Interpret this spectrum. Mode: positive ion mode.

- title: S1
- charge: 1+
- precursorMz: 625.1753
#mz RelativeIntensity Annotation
301.0709 2900 C16H13O6+
313.0717 941 C17H13O6+
325.0687 1538
343.0816 3606 C18H15O7+
355.0807 3667 C19H15O7+
367.0815 2202 C20H15O7+
379.0804 1177
385.0938 1169
397.0901 743 C21H17O8+
409.0915 3703
421.0933 944
427.1025 2043 C22H19O9+
433.0893 864
439.1019 2088
445.1128 4736 C22H21O10+
451.1017 1900
457.1124 2519 C23H21O10+
463.1239 9999 C22H23O11+
469.1122 1914
487.1235 2780 C24H23O11+
505.1316 1088 C24H25O12+
511.1237 1174 C26H23O11+
529.1356 959 C26H25O12+ (loss of C2H8O4)
541.1314 1224
553.1323 1172 C28H25O12+ (loss of H8O4)
571.1414 1146
576.0682 665
589.1525 1114 C28H29O14+ (loss of 2 H2O)
$$$$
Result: Composition C28H33O16+; not identified further. Estimated probability 1.00. RT 3.9 min.

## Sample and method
Source: Cytisus scoparius
MS platform: Orbitrap Fusion
Sample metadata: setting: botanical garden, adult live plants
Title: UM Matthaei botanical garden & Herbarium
Keywords: Plant peptides
Accession: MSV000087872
